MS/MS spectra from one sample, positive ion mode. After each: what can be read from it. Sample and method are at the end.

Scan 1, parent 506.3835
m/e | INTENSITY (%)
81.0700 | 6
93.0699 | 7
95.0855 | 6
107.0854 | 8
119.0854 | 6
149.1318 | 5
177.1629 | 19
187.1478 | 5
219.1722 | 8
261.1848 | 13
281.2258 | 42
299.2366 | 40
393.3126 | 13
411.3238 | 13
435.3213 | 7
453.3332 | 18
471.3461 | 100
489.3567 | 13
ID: C30H52NO5+; most likely C30H48O5 as [M+NH4]+. No structure assigned. tR 15.9 min.
Assigned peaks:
  81.0700 C6H9+
  93.0699 C7H9+
  95.0855 C7H11+
  107.0854 C8H11+
  119.0854 C9H11+
  149.1318 C11H17+
  177.1629 C13H21+
  187.1478 C14H19+
  261.1848 C17H25O2+
  299.2366 C21H31O+
  471.3461 C30H47O4+ loss of H2O + NH3
  489.3567 C30H49O5+ loss of NH3

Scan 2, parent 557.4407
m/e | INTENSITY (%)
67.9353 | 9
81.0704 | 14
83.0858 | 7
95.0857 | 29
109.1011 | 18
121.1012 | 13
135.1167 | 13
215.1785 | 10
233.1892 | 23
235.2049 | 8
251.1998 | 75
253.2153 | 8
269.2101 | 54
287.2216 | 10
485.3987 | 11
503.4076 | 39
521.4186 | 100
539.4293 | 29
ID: C32H61O7+; most likely C32H60O7 as [M+H]+. No structure assigned. tR 16.0 min.
Assigned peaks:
  81.0704 C6H9+
  83.0858 C6H11+
  95.0857 C7H11+
  109.1011 C8H13+
  121.1012 C9H13+
  135.1167 C10H15+
  215.1785 C16H23+
  233.1892 C16H25O+
  235.2049 C16H27O+
  251.1998 C16H27O2+
  253.2153 C16H29O2+
  269.2101 C16H29O3+
  287.2216 C16H31O4+
  485.3987 C32H53O3+ loss of H8O4
  503.4076 C32H55O4+ loss of 3 H2O
  521.4186 C32H57O5+ loss of 2 H2O
  539.4293 C32H59O6+ loss of H2O

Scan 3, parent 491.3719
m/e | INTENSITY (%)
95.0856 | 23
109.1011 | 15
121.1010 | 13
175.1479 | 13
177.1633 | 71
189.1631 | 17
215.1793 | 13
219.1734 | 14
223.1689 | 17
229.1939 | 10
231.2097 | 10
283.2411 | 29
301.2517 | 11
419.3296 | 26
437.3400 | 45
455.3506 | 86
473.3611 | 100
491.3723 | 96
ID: Ion formula C30H51O5+; adduct and structure open. tR 16.1 min.
Assigned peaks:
  95.0856 C7H11+
  109.1011 C8H13+
  121.1010 C9H13+
  175.1479 C13H19+
  177.1633 C13H21+
  189.1631 C14H21+
  215.1793 C16H23+
  219.1734 C15H23O+
  223.1689 C14H23O2+
  229.1939 C17H25+
  231.2097 C17H27+
  283.2411 C21H31+
  301.2517 C21H33O+
  419.3296 C30H43O+ loss of H8O4
  437.3400 C30H45O2+ loss of 3 H2O
  455.3506 C30H47O3+ loss of 2 H2O
  473.3611 C30H49O4+ loss of H2O
  491.3723 C30H51O5+ (precursor)

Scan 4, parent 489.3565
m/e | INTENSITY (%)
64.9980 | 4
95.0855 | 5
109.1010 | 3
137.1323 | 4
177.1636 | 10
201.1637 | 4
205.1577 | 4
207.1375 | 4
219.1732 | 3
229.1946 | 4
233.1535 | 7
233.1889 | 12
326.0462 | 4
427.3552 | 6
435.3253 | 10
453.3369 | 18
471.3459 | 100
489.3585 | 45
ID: Ion formula C30H49O5+; adduct and structure open. Likely class: Prenol lipids. tR 16.2 min.
Assigned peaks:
  95.0855 C7H11+
  137.1323 C10H17+
  177.1636 C13H21+
  201.1637 C15H21+
  205.1577 C14H21O+
  207.1375 C13H19O2+
  233.1535 C15H21O2+
  233.1889 C16H25O+
  427.3552 C29H47O2+ loss of CH2O3
  435.3253 C30H43O2+ loss of 3 H2O
  453.3369 C30H45O3+ loss of 2 H2O
  471.3459 C30H47O4+ loss of H2O
  489.3585 C30H49O5+ (precursor)

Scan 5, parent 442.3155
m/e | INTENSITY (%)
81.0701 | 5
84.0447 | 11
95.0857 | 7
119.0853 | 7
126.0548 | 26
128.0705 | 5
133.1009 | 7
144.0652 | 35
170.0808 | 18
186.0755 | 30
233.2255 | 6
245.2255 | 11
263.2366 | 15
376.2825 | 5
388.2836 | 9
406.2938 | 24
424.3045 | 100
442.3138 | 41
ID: Ion formula C24H44NO6+; adduct and structure open. tR 16.3 min.
Assigned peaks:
  81.0701 C6H9+
  84.0447 C4H6NO+
  95.0857 C7H11+
  119.0853 C9H11+
  126.0548 C6H8NO2+
  128.0705 C6H10NO2+
  133.1009 C10H13+
  144.0652 C6H10NO3+
  170.0808 C8H12NO3+
  186.0755 C8H12NO4+
  233.2255 C17H29+
  245.2255 C18H29+
  263.2366 C18H31O+
  388.2836 C24H38NO3+ loss of 3 H2O
  406.2938 C24H40NO4+ loss of 2 H2O
  424.3045 C24H42NO5+ loss of H2O
  442.3138 C24H44NO6+ (precursor)

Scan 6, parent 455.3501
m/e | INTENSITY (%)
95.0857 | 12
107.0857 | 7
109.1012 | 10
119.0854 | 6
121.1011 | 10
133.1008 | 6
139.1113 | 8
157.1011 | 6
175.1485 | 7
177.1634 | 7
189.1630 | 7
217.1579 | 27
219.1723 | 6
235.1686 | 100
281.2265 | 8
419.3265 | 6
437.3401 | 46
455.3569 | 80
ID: Unassigned. tR 16.4 min.

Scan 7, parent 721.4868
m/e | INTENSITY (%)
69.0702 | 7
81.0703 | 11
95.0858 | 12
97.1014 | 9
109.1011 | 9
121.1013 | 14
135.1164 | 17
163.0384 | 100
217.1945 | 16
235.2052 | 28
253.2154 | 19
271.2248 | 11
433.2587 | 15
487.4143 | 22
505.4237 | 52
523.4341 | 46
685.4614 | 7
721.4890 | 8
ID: C41H69O10+; most likely C41H68O10 as [M+H]+. No structure assigned. tR 16.4 min.
Assigned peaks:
  69.0702 C5H9+
  81.0703 C6H9+
  95.0858 C7H11+
  97.1014 C7H13+
  109.1011 C8H13+
  121.1013 C9H13+
  135.1164 C10H15+
  163.0384 C9H7O3+
  217.1945 C16H25+
  235.2052 C16H27O+
  253.2154 C16H29O2+
  433.2587 C25H37O6+
  487.4143 C32H55O3+
  505.4237 C32H57O4+
  523.4341 C32H59O5+
  721.4890 C41H69O10+ (precursor)

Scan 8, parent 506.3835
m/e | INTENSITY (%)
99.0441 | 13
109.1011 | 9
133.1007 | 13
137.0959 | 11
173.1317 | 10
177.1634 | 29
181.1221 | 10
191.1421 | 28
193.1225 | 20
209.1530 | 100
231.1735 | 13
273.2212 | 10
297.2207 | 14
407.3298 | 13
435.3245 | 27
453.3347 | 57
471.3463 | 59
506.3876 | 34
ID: Ion formula C30H52NO5+; adduct and structure open. tR 16.5 min.
Assigned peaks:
  99.0441 C5H7O2+
  109.1011 C8H13+
  133.1007 C10H13+
  137.0959 C9H13O+
  173.1317 C13H17+
  177.1634 C13H21+
  181.1221 C11H17O2+
  191.1421 C13H19O+
  193.1225 C12H17O2+
  209.1530 C13H21O2+
  231.1735 C16H23O+
  273.2212 C19H29O+
  407.3298 C29H43O+ loss of CH9NO4
  435.3245 C30H43O2+ loss of H9NO3
  453.3347 C30H45O3+ loss of 2 H2O + NH3
  471.3463 C30H47O4+ loss of H2O + NH3
  506.3876 C30H52NO5+ (precursor)

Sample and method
Organism: Solanum cladotrichum
Acquired on: Q Exactive Plus
Preparation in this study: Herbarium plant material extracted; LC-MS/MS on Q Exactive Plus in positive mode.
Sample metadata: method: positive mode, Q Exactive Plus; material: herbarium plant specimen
Project: RFA Herbarium Solanum samples 2018
